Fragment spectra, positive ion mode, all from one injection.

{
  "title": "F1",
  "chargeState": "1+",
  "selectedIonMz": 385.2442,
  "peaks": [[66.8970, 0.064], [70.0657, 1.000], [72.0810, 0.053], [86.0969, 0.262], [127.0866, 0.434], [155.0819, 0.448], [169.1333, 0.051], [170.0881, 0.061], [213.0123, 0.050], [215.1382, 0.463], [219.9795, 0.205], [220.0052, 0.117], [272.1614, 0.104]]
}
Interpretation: Ion C18H33N4O5+, likely [M+H]+ of C18H32N4O5; structure open. Class: Polypeptides. Elutes at 57 s.
Chance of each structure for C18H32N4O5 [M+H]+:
- CC(C)CC(N)C(=O)NCC(=O)N1CCCC1C(=O)NC(C(=O)O)C(C)C (in silico): 11%
- CCC(C)C(N)C(=O)NCC(=O)N1CCCC1C(=O)NC(C(=O)O)C(C)C (in silico): 9%
- something else: 80%
Assigned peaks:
- 272.1614 C12H22N3O4+ (C6H11NO lost)
- 169.1333 C9H17N2O+
- 155.0819 C7H11N2O2+
- 127.0866 C6H11N2O+
- 86.0969 C5H12N+
- 72.0810 C4H10N+
- 70.0657 C4H8N+

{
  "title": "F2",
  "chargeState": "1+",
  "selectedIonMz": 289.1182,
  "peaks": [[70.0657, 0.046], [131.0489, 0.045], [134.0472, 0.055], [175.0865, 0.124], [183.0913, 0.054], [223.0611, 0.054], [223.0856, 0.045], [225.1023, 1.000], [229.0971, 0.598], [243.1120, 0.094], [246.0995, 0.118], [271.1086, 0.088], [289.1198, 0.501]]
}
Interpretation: Ion C15H17N2O4+, likely [M+H]+ of C15H16N2O4; structure open. Elutes at 109 s.
Assigned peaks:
- 289.1198 C15H17N2O4+ precursor
- 271.1086 C15H15N2O3+ (H2O lost)
- 246.0995 C13H14N2O3+•
- 229.0971 C13H13N2O2+ (C2H4O2 lost)
- 225.1023 C14H13N2O+ (CH2O2 + H2O lost)
- 183.0913 C12H11N2+ (C3H6O4 lost)
- 175.0865 C10H11N2O+ (C5H6O3 lost)
- 131.0489 C9H7O+ (C6H10N2O3 lost)
- 70.0657 C4H8N+

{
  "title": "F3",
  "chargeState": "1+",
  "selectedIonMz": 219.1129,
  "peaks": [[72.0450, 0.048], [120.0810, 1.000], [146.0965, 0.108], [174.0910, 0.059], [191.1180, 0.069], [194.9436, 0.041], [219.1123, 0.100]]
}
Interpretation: Composition C12H15N2O2+; not identified further. Class: Carboxylic acids and derivatives. Elutes at 81 s.
Chance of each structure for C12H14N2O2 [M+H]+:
- Cyclo(L-Phe-Ala), CC1NC(=O)C(Cc2ccccc2)NC1=O: 46%
- something else: 54%
Assigned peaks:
- 219.1123 C12H15N2O2+ precursor
- 191.1180 C11H15N2O+ (CO lost)
- 174.0910 C11H12NO+ (CH3NO lost)
- 146.0965 C10H12N+ (C2H3NO2 lost)
- 120.0810 C8H10N+ (C4H5NO2 lost)
- 72.0450 C3H6NO+ (C9H9NO lost)

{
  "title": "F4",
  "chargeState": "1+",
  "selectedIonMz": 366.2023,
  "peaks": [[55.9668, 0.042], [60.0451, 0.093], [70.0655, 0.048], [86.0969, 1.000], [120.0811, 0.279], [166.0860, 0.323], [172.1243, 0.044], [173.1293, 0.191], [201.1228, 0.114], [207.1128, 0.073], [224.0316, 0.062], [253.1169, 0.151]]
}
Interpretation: Ion C18H28N3O5+, likely [M+H]+ of C18H27N3O5; structure open. Class: Polypeptides. Elutes at 61 s.
Chance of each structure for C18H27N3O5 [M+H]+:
- Ile-Ser-Phe, CCC(C)C(N)C(=O)NC(CO)C(=O)NC(Cc1ccccc1)C(=O)O: 50%
- Leu-Ser-Phe, CC(C)CC(N)C(=O)NC(CO)C(=O)NC(Cc1ccccc1)C(=O)O: 12%
- something else: 38%
Assigned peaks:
- 207.1128 C11H15N2O2+ (C7H13NO3 lost)
- 201.1228 C9H17N2O3+ (C9H11NO2 lost)
- 173.1293 C8H17N2O2+ (C10H11NO3 lost)
- 166.0860 C9H12NO2+
- 120.0811 C8H10N+
- 86.0969 C5H12N+
- 70.0655 C4H8N+
- 60.0451 C2H6NO+

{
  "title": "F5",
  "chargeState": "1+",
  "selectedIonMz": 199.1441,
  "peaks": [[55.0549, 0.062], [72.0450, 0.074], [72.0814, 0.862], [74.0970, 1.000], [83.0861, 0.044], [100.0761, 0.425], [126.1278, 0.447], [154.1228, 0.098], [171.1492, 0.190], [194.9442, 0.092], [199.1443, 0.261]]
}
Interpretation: Composition C10H19N2O2+; not identified further. Elutes at 109 s.
Assigned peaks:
- 199.1443 C10H19N2O2+ precursor
- 171.1492 C9H19N2O+ (CO lost)
- 154.1228 C9H16NO+ (CH3NO lost)
- 126.1278 C8H16N+ (C2H3NO2 lost)
- 100.0761 C5H10NO+ (C5H9NO lost)
- 83.0861 C6H11+ (C4H8N2O2 lost)
- 74.0970 C4H12N+ (C6H7NO2 lost)
- 72.0814 C4H10N+ (C6H9NO2 lost)
- 72.0450 C3H6NO+ (C7H13NO lost)
- 55.0549 C4H7+ (C6H12N2O2 lost)

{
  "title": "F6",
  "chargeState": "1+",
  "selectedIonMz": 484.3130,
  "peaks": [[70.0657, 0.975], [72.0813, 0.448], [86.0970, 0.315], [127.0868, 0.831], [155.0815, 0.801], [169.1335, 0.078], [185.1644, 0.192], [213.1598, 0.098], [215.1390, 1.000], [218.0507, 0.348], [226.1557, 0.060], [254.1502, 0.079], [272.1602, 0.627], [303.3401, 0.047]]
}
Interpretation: Ion C23H42N5O6+, likely [M+H]+ of C23H41N5O6; structure open. Class: Polypeptides. Elutes at 108 s.
Chance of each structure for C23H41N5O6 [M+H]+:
- CC(C)CC(NC(=O)C(N)C(C)C)C(=O)NCC(=O)N1CCCC1C(=O)NC(C(=O)O)C(C)C: 47%
- CCC(C)C(NC(=O)C(N)C(C)C)C(=O)NCC(=O)N1CCCC1C(=O)NC(C(=O)O)C(C)C (in silico): 4%
- CCC(C)C(N)C(=O)NC(C(=O)NCC(=O)N1CCCC1C(=O)NC(C(=O)O)C(C)C)C(C)C (in silico): 4%
- something else: 45%
Assigned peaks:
- 272.1602 C12H22N3O4+
- 254.1502 C12H20N3O3+
- 226.1557 C11H20N3O2+
- 215.1390 C10H19N2O3+
- 213.1598 C11H21N2O2+
- 185.1644 C10H21N2O+
- 169.1335 C9H17N2O+
- 155.0815 C7H11N2O2+
- 127.0868 C6H11N2O+
- 86.0970 C5H12N+
- 72.0813 C4H10N+
- 70.0657 C4H8N+

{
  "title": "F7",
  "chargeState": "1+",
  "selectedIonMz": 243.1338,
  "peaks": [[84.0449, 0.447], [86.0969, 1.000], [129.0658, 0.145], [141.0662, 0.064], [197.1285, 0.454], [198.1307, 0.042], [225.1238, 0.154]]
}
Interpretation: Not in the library, but it fragments like Pyroglutamylvaline (CC(C)C(NC(=O)C1CCC(=O)N1)C(=O)O) offset by +14.0157 = +CH2. That gives C11H18N2O4 ([M+H]+). The link is tentative. Elutes at 50 s.
Assigned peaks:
- 225.1238 C11H17N2O3+ (H2O lost)
- 197.1285 C10H17N2O2+ (CH2O2 lost)
- 129.0658 C5H9N2O2+ (C6H10O2 lost)
- 86.0969 C5H12N+ (C6H7NO4 lost)
- 84.0449 C4H6NO+ (C7H13NO3 lost)

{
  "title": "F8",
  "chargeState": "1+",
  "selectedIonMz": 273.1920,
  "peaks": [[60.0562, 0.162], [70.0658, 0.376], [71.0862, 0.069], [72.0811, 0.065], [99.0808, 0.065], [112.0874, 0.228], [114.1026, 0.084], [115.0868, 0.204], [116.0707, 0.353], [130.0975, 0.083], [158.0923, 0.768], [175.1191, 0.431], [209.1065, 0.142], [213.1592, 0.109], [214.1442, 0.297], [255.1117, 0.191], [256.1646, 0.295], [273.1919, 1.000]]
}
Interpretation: Ion C12H25N4O3+, likely [M+H]+ of C12H24N4O3; structure open. Class: Carboxylic acids and derivatives. Elutes at 50 s.
Assigned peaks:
- 273.1919 C12H25N4O3+ precursor
- 214.1442 C11H20NO3+ (CH5N3 lost)
- 213.1592 C11H21N2O2+ (CH4N2O lost)
- 175.1191 C6H15N4O2+ (C6H10O lost)
- 158.0923 C6H12N3O2+ (C6H13NO lost)
- 130.0975 C5H12N3O+ (C7H13NO2 lost)
- 116.0707 C5H10NO2+ (C7H15N3O lost)
- 115.0868 C5H11N2O+ (C7H14N2O2 lost)
- 114.1026 C5H12N3+ (C7H13NO3 lost)
- 112.0874 C5H10N3+ (C7H15NO3 lost)
- 99.0808 C6H11O+ (C6H14N4O2 lost)
- 72.0811 C4H10N+
- 71.0862 C5H11+
- 70.0658 C4H8N+

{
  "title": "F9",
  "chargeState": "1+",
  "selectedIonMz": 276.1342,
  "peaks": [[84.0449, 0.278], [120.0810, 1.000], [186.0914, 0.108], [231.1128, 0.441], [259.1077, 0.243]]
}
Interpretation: Composition C14H18N3O3+; not identified further. Class: Carboxylic acids and derivatives. Elutes at 48 s.
Chance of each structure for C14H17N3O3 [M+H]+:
- Cyclo(S-Phe-S-Gln), NC(=O)CCC1NC(=O)C(Cc2ccccc2)NC1=O: 30%
- something else: 70%
Assigned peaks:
- 259.1077 C14H15N2O3+ (NH3 lost)
- 231.1128 C13H15N2O2+ (CH3NO lost)
- 186.0914 C12H12NO+ (C2H6N2O2 lost)
- 120.0810 C8H10N+ (C6H8N2O3 lost)
- 84.0449 C4H6NO+ (C10H12N2O2 lost)

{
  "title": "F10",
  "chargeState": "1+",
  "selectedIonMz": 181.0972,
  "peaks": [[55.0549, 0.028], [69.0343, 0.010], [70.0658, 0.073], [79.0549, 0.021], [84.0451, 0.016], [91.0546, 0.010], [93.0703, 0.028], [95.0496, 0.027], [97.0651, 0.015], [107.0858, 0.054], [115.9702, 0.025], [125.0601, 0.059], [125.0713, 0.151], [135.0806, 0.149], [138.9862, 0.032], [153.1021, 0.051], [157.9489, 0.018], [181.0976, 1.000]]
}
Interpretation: Composition C9H13N2O2+; not identified further. Elutes at 84 s.
Assigned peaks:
- 181.0976 C9H13N2O2+ precursor
- 153.1021 C8H13N2O+ (CO lost)
- 125.0713 C6H9N2O+ (C3H4O lost)
- 125.0601 C7H9O2+ (C2H4N2 lost)
- 107.0858 C8H11+ (CH2N2O2 lost)
- 97.0651 C6H9O+ (C3H4N2O lost)
- 95.0496 C6H7O+ (C3H6N2O lost)
- 93.0703 C7H9+ (C2H4N2O2 lost)
- 91.0546 C7H7+ (C2H6N2O2 lost)
- 84.0451 C4H6NO+ (C5H7NO lost)
- 79.0549 C6H7+ (C3H6N2O2 lost)
- 70.0658 C4H8N+ (C5H5NO2 lost)
- 69.0343 C4H5O+ (C5H8N2O lost)
- 55.0549 C4H7+ (C5H6N2O2 lost)

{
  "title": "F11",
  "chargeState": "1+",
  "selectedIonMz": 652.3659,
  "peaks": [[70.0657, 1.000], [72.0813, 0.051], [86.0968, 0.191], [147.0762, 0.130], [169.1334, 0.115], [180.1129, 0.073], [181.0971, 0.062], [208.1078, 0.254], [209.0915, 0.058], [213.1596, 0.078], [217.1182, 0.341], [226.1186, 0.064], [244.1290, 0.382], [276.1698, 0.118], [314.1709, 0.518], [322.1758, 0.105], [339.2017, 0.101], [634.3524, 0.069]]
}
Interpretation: Ion C30H50N7O9+, likely [M+H]+ of C30H49N7O9; structure open. Class: Polypeptides. Elutes at 57 s.
Assigned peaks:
- 339.2017 C15H31O8+
- 322.1758 C16H24N3O4+
- 314.1709 C14H24N3O5+
- 276.1698 C13H20N6O+•
- 244.1290 C10H18N3O4+
- 226.1186 C10H16N3O3+
- 217.1182 C9H17N2O4+
- 213.1596 C11H21N2O2+
- 208.1078 C10H14N3O2+
- 181.0971 C9H13N2O2+
- 180.1129 C9H14N3O+
- 169.1334 C9H17N2O+
- 147.0762 C5H11N2O3+
- 86.0968 C5H12N+
- 72.0813 C4H10N+
- 70.0657 C4H8N+

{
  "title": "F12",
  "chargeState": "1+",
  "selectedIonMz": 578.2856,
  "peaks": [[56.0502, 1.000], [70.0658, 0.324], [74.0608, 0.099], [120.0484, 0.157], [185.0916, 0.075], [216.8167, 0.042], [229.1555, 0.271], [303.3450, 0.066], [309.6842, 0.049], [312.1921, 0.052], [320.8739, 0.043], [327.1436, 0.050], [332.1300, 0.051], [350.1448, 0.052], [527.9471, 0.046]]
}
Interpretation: Ion C24H44N5O9S+, likely [M+H]+ of C24H43N5O9S; structure open. Class: Polypeptides. Elutes at 45 s.
Chance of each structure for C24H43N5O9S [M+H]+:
- CC(C)CC(NC(=O)C1CCCN1C(=O)C(CCS(C)=O)NC(=O)C(NC(=O)C(N)C(C)O)C(C)O)C(=O)O (in silico): 10%
- CCC(C)C(NC(=O)C1CCCN1C(=O)C(CCS(C)=O)NC(=O)C(NC(=O)C(N)C(C)O)C(C)O)C(=O)O (in silico): 3%
- something else: 87%
Assigned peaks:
- 350.1448 C14H24NO9+
- 327.1436 C16H23O7+
- 312.1921 C15H26N3O4+
- 229.1555 C11H21N2O3+
- 185.0916 C8H13N2O3+
- 120.0484 C4H10NOS+
- 74.0608 C3H8NO+
- 70.0658 C4H8N+
- 56.0502 C3H6N+

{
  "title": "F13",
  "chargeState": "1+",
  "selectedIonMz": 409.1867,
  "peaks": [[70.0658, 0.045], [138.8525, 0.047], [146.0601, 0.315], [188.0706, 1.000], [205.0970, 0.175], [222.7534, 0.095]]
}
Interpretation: Composition C22H25N4O4+; not identified further. Class: Indoles and derivatives. Elutes at 38 s.
Chance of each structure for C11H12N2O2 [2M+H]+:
- Tryptophan, NC(Cc1c[nH]c2ccccc12)C(=O)O: 30%
- something else: 70%
Assigned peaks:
- 205.0970 C11H13N2O2+
- 188.0706 C11H10NO2+
- 146.0601 C9H8NO+
- 70.0658 C4H8N+

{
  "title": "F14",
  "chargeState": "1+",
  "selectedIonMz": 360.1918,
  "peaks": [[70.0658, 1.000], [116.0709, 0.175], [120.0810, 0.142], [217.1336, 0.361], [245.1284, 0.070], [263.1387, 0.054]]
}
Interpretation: Composition C19H26N3O4+; not identified further. Class: Polypeptides. Elutes at 106 s.
Assigned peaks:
- 263.1387 C14H19N2O3+ (C5H7NO lost)
- 245.1284 C14H17N2O2+ (C5H9NO2 lost)
- 217.1336 C13H17N2O+ (C6H9NO3 lost)
- 120.0810 C8H10N+
- 116.0709 C5H10NO2+
- 70.0658 C4H8N+

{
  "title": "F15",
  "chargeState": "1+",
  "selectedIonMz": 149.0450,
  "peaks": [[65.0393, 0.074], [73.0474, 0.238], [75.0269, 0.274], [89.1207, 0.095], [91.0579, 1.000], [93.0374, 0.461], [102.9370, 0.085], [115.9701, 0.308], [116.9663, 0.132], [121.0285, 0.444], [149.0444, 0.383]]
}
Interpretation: No confident match or formula. Elutes at 69 s.

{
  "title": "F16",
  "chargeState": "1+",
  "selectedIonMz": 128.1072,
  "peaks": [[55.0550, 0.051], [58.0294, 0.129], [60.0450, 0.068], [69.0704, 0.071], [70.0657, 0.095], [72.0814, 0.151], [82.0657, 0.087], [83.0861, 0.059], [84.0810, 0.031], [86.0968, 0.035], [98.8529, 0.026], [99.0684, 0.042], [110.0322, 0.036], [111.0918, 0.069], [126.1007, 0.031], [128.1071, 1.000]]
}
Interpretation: Composition C7H14NO+; not identified further. Elutes at 67 s.
Assigned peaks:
- 86.0968 C5H12N+ (C2H2O lost)
- 84.0810 C5H10N+ (C2H4O lost)
- 83.0861 C6H11+ (CH3NO lost)
- 82.0657 C5H8N+ (C2H6O lost)
- 72.0814 C4H10N+ (C3H4O lost)
- 70.0657 C4H8N+ (C3H6O lost)
- 69.0704 C5H9+ (C2H5NO lost)
- 60.0450 C2H6NO+ (C5H8 lost)
- 58.0294 C2H4NO+ (C5H10 lost)
- 55.0550 C4H7+ (C3H7NO lost)

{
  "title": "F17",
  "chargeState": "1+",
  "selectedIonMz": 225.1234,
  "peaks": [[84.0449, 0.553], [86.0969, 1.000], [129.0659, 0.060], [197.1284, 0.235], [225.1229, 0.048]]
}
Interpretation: Composition C11H17N2O3+; not identified further. Class: Carboxylic acids and derivatives. Elutes at 46 s.
Assigned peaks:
- 225.1229 C11H17N2O3+ precursor
- 197.1284 C10H17N2O2+ (CO lost)
- 129.0659 C5H9N2O2+ (C6H8O lost)
- 86.0969 C5H12N+ (C6H5NO3 lost)
- 84.0449 C4H6NO+ (C7H11NO2 lost)

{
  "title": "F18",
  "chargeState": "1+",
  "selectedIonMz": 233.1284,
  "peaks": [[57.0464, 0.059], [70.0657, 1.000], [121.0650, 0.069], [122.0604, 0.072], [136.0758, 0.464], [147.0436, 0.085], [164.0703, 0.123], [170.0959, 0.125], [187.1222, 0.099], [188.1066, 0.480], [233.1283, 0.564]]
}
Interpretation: Composition C13H17N2O2+; not identified further. Elutes at 59 s.
Assigned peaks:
- 233.1283 C13H17N2O2+ precursor
- 188.1066 C12H14NO+ (CH3NO lost)
- 170.0959 C12H12N+ (CH5NO2 lost)
- 164.0703 C9H10NO2+ (C4H7N lost)
- 147.0436 C9H7O2+ (C4H10N2 lost)
- 136.0758 C8H10NO+ (C5H7NO lost)
- 122.0604 C7H8NO+ (C6H9NO lost)
- 121.0650 C8H9O+ (C5H8N2O lost)
- 70.0657 C4H8N+ (C9H9NO2 lost)

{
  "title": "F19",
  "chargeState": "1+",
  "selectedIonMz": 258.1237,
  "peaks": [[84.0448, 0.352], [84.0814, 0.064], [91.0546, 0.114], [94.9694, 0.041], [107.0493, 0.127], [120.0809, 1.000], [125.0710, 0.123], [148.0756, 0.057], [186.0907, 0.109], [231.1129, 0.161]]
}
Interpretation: Ion C14H16N3O2+, likely [M+H]+ of C14H15N3O2; structure open. Elutes at 62 s.
Assigned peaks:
- 231.1129 C13H15N2O2+ (HCN lost)
- 186.0907 C12H12NO+ (C2H4N2O lost)
- 148.0756 C9H10NO+ (C5H6N2O lost)
- 125.0710 C6H9N2O+ (C8H7NO lost)
- 120.0809 C8H10N+ (C6H6N2O2 lost)
- 107.0493 C7H7O+ (C7H9N3O lost)
- 91.0546 C7H7+ (C7H9N3O2 lost)
- 84.0814 C5H10N+ (C9H6N2O2 lost)
- 84.0448 C4H6NO+ (C10H10N2O lost)

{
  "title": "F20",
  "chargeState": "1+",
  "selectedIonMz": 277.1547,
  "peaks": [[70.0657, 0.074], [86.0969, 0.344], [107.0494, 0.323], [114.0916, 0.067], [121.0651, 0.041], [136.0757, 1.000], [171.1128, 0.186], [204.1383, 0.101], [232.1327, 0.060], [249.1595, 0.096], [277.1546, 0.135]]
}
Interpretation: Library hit: Cyclo(Tyr-Leu); C15H20N2O3; [M+H]+; CC(C)CC1NC(=O)C(Cc2ccc(O)cc2)NC1=O. Isomers are not excluded. Compound class: Organic acids and derivatives / Carboxylic acids and derivatives. Elutes at 105 s.
Assigned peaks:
- 277.1546 C15H21N2O3+ precursor
- 249.1595 C14H21N2O2+ (CO lost)
- 232.1327 C14H18NO2+ (CH3NO lost)
- 204.1383 C13H18NO+ (C2H3NO2 lost)
- 171.1128 C8H15N2O2+ (C7H6O lost)
- 136.0757 C8H10NO+ (C7H11NO2 lost)
- 121.0651 C8H9O+ (C7H12N2O2 lost)
- 114.0916 C6H12NO+ (C9H9NO2 lost)
- 107.0494 C7H7O+ (C8H14N2O2 lost)
- 86.0969 C5H12N+ (C10H9NO3 lost)

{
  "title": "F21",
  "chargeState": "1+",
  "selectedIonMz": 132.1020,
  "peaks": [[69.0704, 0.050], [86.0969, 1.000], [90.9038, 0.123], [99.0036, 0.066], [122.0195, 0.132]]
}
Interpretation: Ion C6H14NO2+, likely [M+H]+ of C6H13NO2; structure open. Class: Carboxylic acids and derivatives. Elutes at 94 s.
Chance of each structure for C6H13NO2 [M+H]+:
- Leucine, CC(C)CC(N)C(=O)O: 30%
- Isoleucine, CCC(C)C(N)C(=O)O: 13%
- Norleucine, CCCCC(N)C(=O)O: 3%
- something else: 54%
Assigned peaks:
- 86.0969 C5H12N+ (CH2O2 lost)
- 69.0704 C5H9+ (CH5NO2 lost)

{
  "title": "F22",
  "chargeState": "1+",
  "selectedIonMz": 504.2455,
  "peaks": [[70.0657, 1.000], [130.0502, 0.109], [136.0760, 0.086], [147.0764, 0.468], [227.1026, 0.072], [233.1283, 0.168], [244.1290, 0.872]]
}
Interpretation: Composition C24H34N5O7+; not identified further. Class: Polypeptides. Elutes at 91 s.
Assigned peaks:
- 244.1290 C10H18N3O4+
- 233.1283 C13H17N2O2+
- 227.1026 C10H15N2O4+
- 147.0764 C5H11N2O3+
- 136.0760 C8H10NO+
- 130.0502 C5H8NO3+
- 70.0657 C4H8N+

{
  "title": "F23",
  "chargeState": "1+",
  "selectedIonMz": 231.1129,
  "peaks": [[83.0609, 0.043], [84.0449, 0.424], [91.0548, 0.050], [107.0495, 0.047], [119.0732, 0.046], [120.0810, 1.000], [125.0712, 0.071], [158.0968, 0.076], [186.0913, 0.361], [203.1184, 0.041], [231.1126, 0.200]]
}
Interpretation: Composition C13H15N2O2+; not identified further. Elutes at 48 s.
Chance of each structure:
- 4-amino-5-(2,3-dihydroindol-1-yl)-5-oxopentanoic acid, NC(CCC(=O)O)C(=O)N1CCc2ccccc21 as [M+H-H2O]+: 19%
- 3-(1,3-dihydroisoindol-2-yl)piperidine-2,6-dione, O=C1CCC(N2Cc3ccccc3C2)C(=O)N1 as [M+H]+: 8%
- O=C1NC2CCC(=O)N2C1Cc1ccccc1 as [M+H]+: 7%
- N-(2-hydroxy-2-phenylethyl)-5-oxopyrrolidine-2-carboxamide, O=C1CCC(C(=O)NCC(O)c2ccccc2)N1 as [M+H-H2O]+: 4%
- something else: 62%
Assigned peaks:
- 231.1126 C13H15N2O2+ precursor
- 203.1184 C12H15N2O+ (CO lost)
- 186.0913 C12H12NO+ (CH3NO lost)
- 158.0968 C11H12N+ (C2H3NO2 lost)
- 125.0712 C6H9N2O+ (C7H6O lost)
- 120.0810 C8H10N+ (C5H5NO2 lost)
- 107.0495 C7H7O+ (C6H8N2O lost)
- 91.0548 C7H7+ (C6H8N2O2 lost)
- 84.0449 C4H6NO+ (C9H9NO lost)
- 83.0609 C4H7N2+ (C9H8O2 lost)

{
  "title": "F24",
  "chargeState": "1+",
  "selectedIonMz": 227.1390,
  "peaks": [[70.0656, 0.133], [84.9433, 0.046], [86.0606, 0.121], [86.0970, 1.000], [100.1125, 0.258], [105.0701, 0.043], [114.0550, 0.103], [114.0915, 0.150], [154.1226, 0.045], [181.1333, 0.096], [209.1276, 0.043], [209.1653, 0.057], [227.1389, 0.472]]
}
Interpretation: Ion C11H19N2O3+, likely [M+H]+ of C11H18N2O3; structure open. Class: Carboxylic acids and derivatives. Elutes at 51 s.
Chance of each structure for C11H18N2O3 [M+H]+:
- cyclo(L-Leu-L-4-Hyp), CC(C)CC1NC(=O)C2CC(O)CN2C1=O: 15%
- CC(C)CC1NC(=O)C2C(O)CCN2C1=O: 11%
- CCC(C)C1NC(=O)C2CC(O)CN2C1=O: 6%
- CCC(C)C1NC(=O)C2C(O)CCN2C1=O: 4%
- CC(C)CC1N=C(O)C2CCC(O)N2C1=O: 3%
- something else: 61%
Assigned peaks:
- 227.1389 C11H19N2O3+ precursor
- 181.1333 C10H17N2O+ (CH2O2 lost)
- 154.1226 C9H16NO+ (C2H3NO2 lost)
- 114.0915 C6H12NO+ (C5H7NO2 lost)
- 114.0550 C5H8NO2+ (C6H11NO lost)
- 105.0701 C8H9+ (C3H10N2O3 lost)
- 100.1125 C6H14N+ (C5H5NO3 lost)
- 86.0970 C5H12N+ (C6H7NO3 lost)
- 86.0606 C4H8NO+ (C7H11NO2 lost)
- 70.0656 C4H8N+ (C7H11NO3 lost)

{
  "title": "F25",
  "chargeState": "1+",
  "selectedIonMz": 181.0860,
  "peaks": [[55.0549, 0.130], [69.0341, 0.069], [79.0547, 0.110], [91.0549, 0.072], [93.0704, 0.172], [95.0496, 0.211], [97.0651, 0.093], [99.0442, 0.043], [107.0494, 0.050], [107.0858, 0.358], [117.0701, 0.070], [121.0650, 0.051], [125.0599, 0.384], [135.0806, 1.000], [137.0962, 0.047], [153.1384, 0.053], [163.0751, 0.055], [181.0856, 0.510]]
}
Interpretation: Composition C10H13O3+; not identified further. Elutes at 101 s.
Assigned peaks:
- 181.0856 C10H13O3+ precursor
- 163.0751 C10H11O2+ (H2O lost)
- 137.0962 C9H13O+ (CO2 lost)
- 135.0806 C9H11O+ (CH2O2 lost)
- 125.0599 C7H9O2+ (C3H4O lost)
- 121.0650 C8H9O+ (C2H4O2 lost)
- 117.0701 C9H9+ (CH2O2 + H2O lost)
- 107.0858 C8H11+ (C2H2O3 lost)
- 107.0494 C7H7O+ (C3H6O2 lost)
- 99.0442 C5H7O2+ (C5H6O lost)
- 97.0651 C6H9O+ (C4H4O2 lost)
- 95.0496 C6H7O+ (C4H6O2 lost)
- 93.0704 C7H9+ (C3H4O3 lost)
- 91.0549 C7H7+ (C3H6O3 lost)
- 79.0547 C6H7+ (C4H6O3 lost)
- 69.0341 C4H5O+ (C6H8O2 lost)
- 55.0549 C4H7+ (C6H6O3 lost)

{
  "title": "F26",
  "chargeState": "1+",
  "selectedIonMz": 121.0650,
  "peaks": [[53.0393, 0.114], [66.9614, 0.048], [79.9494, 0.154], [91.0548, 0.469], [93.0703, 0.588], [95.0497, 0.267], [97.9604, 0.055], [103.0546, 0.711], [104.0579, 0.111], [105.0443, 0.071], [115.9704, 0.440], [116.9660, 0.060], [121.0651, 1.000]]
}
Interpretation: Composition C8H9O+; not identified further. May be an in-source fragment. Elutes at 63 s.
Assigned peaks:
- 121.0651 C8H9O+ precursor
- 103.0546 C8H7+ (H2O lost)
- 95.0497 C6H7O+ (C2H2 lost)
- 93.0703 C7H9+ (CO lost)
- 91.0548 C7H7+ (CH2O lost)
- 53.0393 C4H5+ (C4H4O lost)

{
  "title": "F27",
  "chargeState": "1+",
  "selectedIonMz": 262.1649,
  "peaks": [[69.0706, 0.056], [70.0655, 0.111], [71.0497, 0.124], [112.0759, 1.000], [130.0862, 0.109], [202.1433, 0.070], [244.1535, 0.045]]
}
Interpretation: Ion C12H24NO5+, likely [M+H]+ of C12H23NO5; structure open. Elutes at 87 s.
Assigned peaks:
- 202.1433 C10H20NO3+ (C2H4O2 lost)
- 130.0862 C6H12NO2+ (C6H12O3 lost)
- 112.0759 C6H10NO+ (C6H14O4 lost)
- 71.0497 C4H7O+ (C8H17NO4 lost)
- 70.0655 C4H8N+ (C8H16O5 lost)
- 69.0706 C5H9+ (C7H15NO5 lost)

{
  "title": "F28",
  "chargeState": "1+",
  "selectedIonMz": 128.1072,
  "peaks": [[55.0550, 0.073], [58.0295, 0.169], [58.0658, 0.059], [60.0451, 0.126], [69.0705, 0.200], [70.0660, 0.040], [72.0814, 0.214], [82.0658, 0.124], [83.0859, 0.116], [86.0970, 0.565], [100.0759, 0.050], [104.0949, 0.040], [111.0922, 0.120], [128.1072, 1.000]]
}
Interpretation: Composition C7H14NO+; not identified further. Elutes at 90 s.
Chance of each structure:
- 3-Amino-5-methylhexanoic acid, CC(C)CC(N)CC(=O)O as [M+H-H2O]+: 7%
- N-[(E)-pent-1-enyl]acetamide, CCCC=CNC(C)=O as [M+H]+: 4%
- 2-imino-4-methylhexanal, CCC(C)CC(=N)C=O as [M+H]+: 3%
- something else: 86%
Assigned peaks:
- 128.1072 C7H14NO+ precursor
- 100.0759 C5H10NO+ (C2H4 lost)
- 86.0970 C5H12N+ (C2H2O lost)
- 83.0859 C6H11+ (CH3NO lost)
- 82.0658 C5H8N+ (C2H6O lost)
- 72.0814 C4H10N+ (C3H4O lost)
- 70.0660 C4H8N+ (C3H6O lost)
- 69.0705 C5H9+ (C2H5NO lost)
- 60.0451 C2H6NO+ (C5H8 lost)
- 58.0658 C3H8N+ (C4H6O lost)
- 58.0295 C2H4NO+ (C5H10 lost)
- 55.0550 C4H7+ (C3H7NO lost)

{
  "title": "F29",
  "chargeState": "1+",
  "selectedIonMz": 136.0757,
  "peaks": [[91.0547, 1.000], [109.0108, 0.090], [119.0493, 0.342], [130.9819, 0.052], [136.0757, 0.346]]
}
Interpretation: Composition C8H10NO+; not identified further. Elutes at 59 s.
Assigned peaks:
- 136.0757 C8H10NO+ precursor
- 119.0493 C8H7O+ (NH3 lost)
- 91.0547 C7H7+ (CH3NO lost)

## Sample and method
The study covers: Botrytis cinerea, Bacillus subtilis
Instrument: Q Exactive HF
Study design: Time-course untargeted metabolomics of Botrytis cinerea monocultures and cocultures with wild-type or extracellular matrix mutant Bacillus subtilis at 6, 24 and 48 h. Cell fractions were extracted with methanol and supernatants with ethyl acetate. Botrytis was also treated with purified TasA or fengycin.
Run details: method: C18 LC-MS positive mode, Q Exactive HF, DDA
Data set: Botrytis-Bacillus - Interaction
